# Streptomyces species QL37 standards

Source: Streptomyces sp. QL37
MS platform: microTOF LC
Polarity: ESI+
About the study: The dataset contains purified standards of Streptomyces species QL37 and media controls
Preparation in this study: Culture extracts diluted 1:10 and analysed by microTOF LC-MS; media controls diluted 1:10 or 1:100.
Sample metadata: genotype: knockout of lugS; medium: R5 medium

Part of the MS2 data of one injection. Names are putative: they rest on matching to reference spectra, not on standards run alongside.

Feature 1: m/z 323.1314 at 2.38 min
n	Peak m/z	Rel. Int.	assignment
1	224.0853	96
2	245.0975	125	C18H13O+ (C2H6O3 lost)
3	246.1010	97
4	247.0783	148
5	248.0863	165
6	249.0861	151
7	250.0653	369
8	251.0717	380	C16H11O3+ (C4H8O lost)
9	252.0759	96
10	262.0999	233
11	263.1060	311	C18H15O2+ (C2H4O2 lost)
12	265.0878	999	C17H13O3+ (C3H6O lost)
13	266.0949	643
14	267.1023	125	C17H15O3+ (C3H4O lost)
15	273.0934	908	C19H13O2+ (CH6O2 lost)
16	274.0981	262
17	275.0809	168
18	277.1217	223	C19H17O2+ (CH2O2 lost)
19	280.1115	161
20	281.1183	203	C18H17O3+ (C2H2O lost)
21	287.1090	226	C20H15O2+ (2 H2O lost)
22	288.1156	206
23	290.0973	351
24	291.1017	408	C19H15O3+ (CH4O lost)
25	292.1073	234
26	305.1201	625	C20H17O3+ (H2O lost)
27	306.1245	243
28	323.1292	739	C20H19O4+ precursor
Assignment: Composition C20H19O4+; not identified further. (p = 0.95)

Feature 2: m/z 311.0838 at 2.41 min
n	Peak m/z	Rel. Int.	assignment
1	92.0474	329
2	93.0524	38
3	99.0504	22
4	105.0694	43
5	108.0434	680	C6H6NO+
6	109.0468	39
7	110.0540	29
8	125.0568	43	C2H9N2O4+
9	126.0661	43	C5H8N3O+
10	127.0495	58	C5H7N2O2+
11	139.0467	23
12	141.0524	78
13	154.0626	154
14	155.0690	63
15	156.0114	247	C6H6NO2S+
16	156.0759	999	C6H10N3O2+
17	157.0795	67
18	161.0925	33
19	173.0577	135
20	174.0598	20
21	218.0258	176	C11H8NO2S+ (CH7N3O2 lost)
22	219.0303	20
23	230.0813	145
24	231.0812	23
25	245.1036	373	C12H13N4O2+ (H2O2S lost)
26	246.1066	50
27	279.0885	26
28	311.0821	649	C12H15N4O4S+ precursor
Assignment: Level 2: Sulfadimethoxine | C12H14N4O4S | [M+H]+ | COc1cc(NS(=O)(=O)c2ccc(N)cc2)nc(OC)n1 Ambiguous: Sulfadoxine (COc1ncnc(NS(=O)(=O)c2ccc(N)cc2)c1OC) fits too. Class: Benzenoids / Benzene and substituted derivatives.

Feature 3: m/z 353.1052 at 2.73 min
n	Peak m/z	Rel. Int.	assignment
1	253.0849	56
2	254.0632	31
3	261.0923	33	C18H13O2+ (C2H4O4 lost)
4	263.0766	35
5	268.0769	33
6	269.0832	236	C16H13O4+ (C4H4O2 lost)
7	270.0871	47
8	274.0670	27
9	275.0750	35
10	287.1053	29
11	289.0878	79	C19H13O3+ (CH2O2 + H2O lost)
12	290.0948	41
13	291.0775	62
14	292.0766	92
15	293.0821	116	C18H13O4+ (C2H4O2 lost)
16	294.0847	32
17	305.1157	69
18	307.0999	160	C19H15O4+ (CH2O2 lost)
19	308.1017	38
20	309.1128	48
21	311.0944	999	C18H15O5+ (C2H2O lost)
22	312.0963	162
23	317.0860	41
24	333.1134	118
25	334.1158	33
26	335.0944	610	C20H15O5+ (H2O lost)
27	336.0971	127
28	353.1056	35	C20H17O6+ precursor
Assignment: C20H16O6, [M+H]+: 3,6-dihydroxy-8-methoxy-3-methyl-2,4-dihydrobenzo[a]anthracene-1,7,12-trione or an isomer (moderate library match). O=C1c2c(OC)cccc2C(=O)c2c1c(O)cc1c2C(=O)CC(C)(O)C1

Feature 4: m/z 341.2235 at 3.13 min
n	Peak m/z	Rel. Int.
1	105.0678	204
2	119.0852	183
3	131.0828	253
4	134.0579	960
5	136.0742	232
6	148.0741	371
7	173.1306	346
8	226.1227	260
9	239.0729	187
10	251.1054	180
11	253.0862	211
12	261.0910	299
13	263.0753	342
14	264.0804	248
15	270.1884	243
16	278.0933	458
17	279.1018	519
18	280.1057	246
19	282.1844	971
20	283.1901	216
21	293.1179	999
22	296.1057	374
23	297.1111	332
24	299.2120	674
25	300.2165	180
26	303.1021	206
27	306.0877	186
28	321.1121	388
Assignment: Unassigned.

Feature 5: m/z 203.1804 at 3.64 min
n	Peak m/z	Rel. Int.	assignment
1	91.0525	441	C7H7+
2	93.0680	181	C7H9+
3	95.0841	284	C7H11+
4	96.0882	108
5	103.0545	62	C8H7+
6	105.0681	999	C8H9+ (C7H14 lost)
7	106.0762	153
8	107.0804	149
9	109.1012	202	C8H13+ (C7H10 lost)
10	115.0535	90
11	117.0667	336
12	119.0841	749	C9H11+ (C6H12 lost)
13	120.0853	95
14	121.1006	170	C9H13+ (C6H10 lost)
15	130.0689	58
16	131.0821	205
17	132.0882	69
18	133.0993	276	C10H13+ (C5H10 lost)
19	135.1192	112
20	145.0988	323
21	146.1227	49
22	147.1132	377
23	148.1193	114
24	158.1044	77
25	161.1264	179
26	173.1324	92	C13H17+ (C2H6 lost)
27	174.1370	112
28	188.1567	125
Assignment: Composition C15H23+; not identified further. (p = 1.00)

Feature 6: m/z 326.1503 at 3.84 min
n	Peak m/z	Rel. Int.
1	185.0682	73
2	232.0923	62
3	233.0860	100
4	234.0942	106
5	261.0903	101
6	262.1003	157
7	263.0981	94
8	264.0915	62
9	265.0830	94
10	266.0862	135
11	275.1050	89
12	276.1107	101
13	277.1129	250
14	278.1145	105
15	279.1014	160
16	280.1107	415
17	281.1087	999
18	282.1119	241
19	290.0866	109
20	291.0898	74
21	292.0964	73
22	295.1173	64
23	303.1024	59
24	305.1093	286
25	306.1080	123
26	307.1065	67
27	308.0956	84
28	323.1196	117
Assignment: No annotation.

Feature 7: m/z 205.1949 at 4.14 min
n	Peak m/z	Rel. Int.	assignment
1	91.0488	167
2	92.0517	33
3	93.0655	403
4	94.0662	86
5	95.0814	170
6	102.0855	45
7	105.0625	79
8	107.0831	558
9	108.0845	63
10	109.1008	107	C8H13+ (C7H12 lost)
11	119.0834	79
12	121.1018	92	C9H13+ (C6H12 lost)
13	123.1162	999	C9H15+ (C6H10 lost)
14	124.1219	100
15	135.1162	609	C10H15+ (C5H10 lost)
16	147.1098	46
17	149.1288	42
Assignment: Composition C15H25+; not identified further. (p = 1.00)

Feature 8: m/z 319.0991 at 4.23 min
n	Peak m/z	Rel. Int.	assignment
1	202.0763	31
2	231.0778	38	C17H11O+ (C3H4O3 lost)
3	232.0873	28
4	245.0970	61	C18H13O+ (C2H2O3 lost)
5	247.0766	36	C17H11O2+ (C3H4O2 lost)
6	248.0830	55
7	258.0726	50
8	259.0753	49	C18H11O2+ (C2H4O2 lost)
9	260.0863	27
10	261.0909	57	C18H13O2+ (C2H2O2 lost)
11	271.0784	23
12	272.0839	44
13	273.0909	200	C19H13O2+ (CH2O2 lost)
14	274.0922	50
15	275.0822	50
16	276.0797	176
17	277.0822	41
18	289.0780	44
19	290.1052	27
20	291.1019	105	C19H15O3+ (CO lost)
21	301.0865	110	C20H13O3+ (H2O lost)
22	302.0921	55
23	303.0891	42
24	304.0740	819
25	305.0793	161
26	316.1005	95
27	317.1039	38
28	319.0978	999	C20H15O4+ precursor
Assignment: Composition C20H15O4+; not identified further. (p = 1.00)

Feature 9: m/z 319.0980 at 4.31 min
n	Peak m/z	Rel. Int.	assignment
1	230.0685	57
2	231.0829	65	C17H11O+ (C3H4O3 lost)
3	245.0949	130	C18H13O+ (C2H2O3 lost)
4	247.0848	78
5	248.0881	50
6	256.0926	54
7	257.0989	50	C19H13O+ (CH2O3 lost)
8	259.0763	72	C18H11O2+ (C2H4O2 lost)
9	260.0860	75
10	261.0936	106	C18H13O2+ (C2H2O2 lost)
11	271.0792	101
12	272.0771	87
13	273.0905	390	C19H13O2+ (CH2O2 lost)
14	274.0950	91
15	275.0911	112
16	276.0789	174
17	277.0824	55
18	288.0800	87
19	290.1175	124
20	291.1014	175	C19H15O3+ (CO lost)
21	301.0865	140	C20H13O3+ (H2O lost)
22	302.0891	78
23	303.0994	306
24	304.0729	822
25	305.0797	183	C19H13O4+ (CH2 lost)
26	316.1057	227
27	317.1009	140
28	319.0977	999	C20H15O4+ precursor
Assignment: Composition C20H15O4+; not identified further. (p = 1.00)

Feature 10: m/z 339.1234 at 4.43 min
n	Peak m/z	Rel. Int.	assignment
1	239.0726	155	C15H11O3+
2	240.0752	155
3	247.0666	132
4	249.0692	127
5	251.1051	333	C17H15O2+ (C3H4O3 lost)
6	261.0881	238	C18H13O2+ (C2H6O3 lost)
7	262.0993	220
8	263.0786	233
9	264.0762	169
10	265.0743	109
11	275.1065	159	C19H15O2+ (CH2O2 + H2O lost)
12	276.1033	145
13	277.0898	149
14	278.0945	302
15	279.0986	432	C18H15O3+ (C2H4O2 lost)
16	291.0948	206
17	293.1159	999	C19H17O3+ (CH2O2 lost)
18	295.1019	173
19	296.1040	302
20	297.1084	351
21	303.1045	232	C20H15O3+ (2 H2O lost)
22	304.1007	160
23	306.0948	169
24	319.0993	444
25	320.0986	170
26	321.1163	319
27	322.1194	190
28	339.1222	352	C20H19O5+ precursor
Assignment: C20H19O5+; most likely C20H18O5 as [M+H]+. No structure assigned. (p = 0.94).
Ranked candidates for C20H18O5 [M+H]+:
- COc1cccc2c1C1Oc3ccc4c(c3C2O1)C(=O)CC(C)(O)C4: 0.20
- 12-deoxo-12-hydroxy-8-O-methyltetrangomycin, COc1cccc2c1C(=O)c1ccc3c(c1C2O)C(=O)CC(C)(O)C3: 0.03
- Angucyclinone C, COc1cccc2c1COc1ccc3c(c1C2=O)C(=O)CC(C)(O)C3: 0.03
- not listed: 0.74

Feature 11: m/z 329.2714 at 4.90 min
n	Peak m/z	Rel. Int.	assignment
1	91.0495	336
2	93.0672	518
3	94.0707	121
4	95.0826	902
5	96.0851	57
6	97.0977	213
7	99.0763	59
8	107.0841	551	C8H11+
9	108.0852	77
10	109.0991	403
11	111.0841	92
12	113.0934	63
13	121.0999	927	C9H13+
14	122.1058	88
15	123.1165	216	C9H15+
16	125.0973	125	C8H13O+
17	135.1171	434	C10H15+
18	137.1384	57
19	139.1070	63
20	149.1341	229	C11H17+
21	150.1345	61
22	163.1508	89
23	219.2135	847
24	220.2197	240
25	237.2211	777	C16H29O+ (C3H8O3 lost)
26	238.2224	192
27	311.2589	999	C19H35O3+ (H2O lost)
28	312.2589	247
Assignment: C19H37O4+; most likely C19H36O4 as [M+H]+. No structure assigned. Class: Glycerolipids. (p = 0.98)

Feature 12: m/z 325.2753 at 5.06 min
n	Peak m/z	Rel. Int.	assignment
1	91.0500	66
2	93.0655	117
3	94.0659	16
4	95.0837	228	C7H11+
5	97.0847	14
6	107.0828	79
7	108.0855	19
8	109.0988	96
9	110.1059	18
10	111.0931	19
11	121.0985	97
12	123.1192	17
13	125.0930	14
14	133.0949	13
15	135.1185	103	C10H15+
16	137.1324	17	C10H17+
17	149.1320	45	C11H17+
18	177.1603	17
19	233.2254	30	C17H29+ (C3H8O3 lost)
20	248.0888	17
21	251.2381	59	C17H31O+ (C3H6O2 lost)
22	265.0789	19
23	279.0943	21
24	280.1061	19
25	290.0952	17
26	292.1044	17
27	323.2366	17
28	325.2735	999	C20H37O3+ precursor
Assignment: Composition C20H37O3+; not identified further. (p = 0.91)

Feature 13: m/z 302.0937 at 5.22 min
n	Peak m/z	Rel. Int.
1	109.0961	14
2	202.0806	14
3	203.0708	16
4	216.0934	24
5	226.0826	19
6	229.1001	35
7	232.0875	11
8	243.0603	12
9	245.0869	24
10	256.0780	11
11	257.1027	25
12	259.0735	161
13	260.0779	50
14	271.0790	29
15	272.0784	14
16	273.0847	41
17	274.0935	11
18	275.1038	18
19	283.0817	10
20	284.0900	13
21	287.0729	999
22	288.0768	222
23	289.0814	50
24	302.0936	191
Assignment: Unassigned.

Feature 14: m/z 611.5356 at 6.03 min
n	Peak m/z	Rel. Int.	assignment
1	95.0825	53
2	113.0673	61
3	114.0553	45	C5H8NO2+
4	115.0848	929	C5H11N2O+
5	116.0705	457	C5H10NO2+
6	133.0974	67	C5H13N2O2+
7	237.2216	41	C16H29O+
8	254.2513	61
9	305.2954	81	C20H37N2+
10	306.2867	46
11	309.2937	61
12	333.2898	333	C21H37N2O+
13	334.2972	72	C18H40NO4+
14	343.2969	63	C19H39N2O3+
15	347.3028	55
16	351.3016	999	C21H39N2O2+
17	352.2910	844
18	353.2923	168
19	357.3121	313	C20H41N2O3+
20	358.3156	71
21	365.3168	139	C22H41N2O2+
22	366.3079	137
23	369.3140	756	C21H41N2O3+
24	370.3102	225
25	383.3287	122	C22H43N2O3+
26	387.3227	199	C21H43N2O4+
27	388.3265	50
28	611.5354	213	C36H71N2O5+ precursor
Assignment: C36H71N2O5+; most likely C36H70N2O5 as [M+H]+. No structure assigned. (p = 0.96).
Ranked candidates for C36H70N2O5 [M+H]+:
- CCCCCCCCCCCCCC(CC(=O)NC(CCCN)C(=O)O)OC(=O)CCCCCCCCCCCC(C)C (in silico): 0.08
- CCCCCCCCCCCCCCC(=O)OC(CCCCCCCCCCCCC)CC(=O)NC(CCCN)C(=O)O (in silico): 0.03
- CC(C)CCCCCCCCCCCC(=O)OC(CCCCCCCCCCC(C)C)CC(=O)NC(CCCN)C(=O)O (in silico): 0.03
- not listed: 0.86

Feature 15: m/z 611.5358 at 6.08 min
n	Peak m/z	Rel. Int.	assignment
1	97.0767	37
2	113.0682	36
3	115.0853	999	C5H11N2O+
4	116.0707	310	C5H10NO2+
5	121.1022	36
6	133.0957	99	C5H13N2O2+
7	237.2218	52	C16H29O+
8	294.2814	37
9	305.2950	67	C20H37N2+
10	309.2914	56	C19H37N2O+
11	333.2921	294	C21H37N2O+
12	334.2929	71
13	343.2947	39
14	347.3114	41	C20H43O4+
15	351.3019	890	C21H39N2O2+
16	352.2918	761
17	353.2935	136
18	357.3115	260	C20H41N2O3+
19	358.3151	45
20	365.3171	150	C22H41N2O2+
21	366.3080	114
22	369.3132	721	C21H41N2O3+
23	370.3120	221
24	383.3285	114	C22H43N2O3+
25	387.3221	202	C21H43N2O4+
26	388.3259	55
27	593.5232	43	C36H69N2O4+ (H2O lost)
28	611.5331	232	C36H71N2O5+ precursor
Assignment: C36H71N2O5+; most likely C36H70N2O5 as [M+H]+. No structure assigned. (p = 0.97).
Ranked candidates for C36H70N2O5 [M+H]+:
- CCCCCCCCCCCCCC(CC(=O)NC(CCCN)C(=O)O)OC(=O)CCCCCCCCCCCC(C)C (in silico): 0.08
- CCCCCCCCCCCCCCC(=O)OC(CCCCCCCCCCCCC)CC(=O)NC(CCCN)C(=O)O (in silico): 0.03
- CC(C)CCCCCCCCCCCC(=O)OC(CCCCCCCCCCC(C)C)CC(=O)NC(CCCN)C(=O)O (in silico): 0.03
- not listed: 0.86
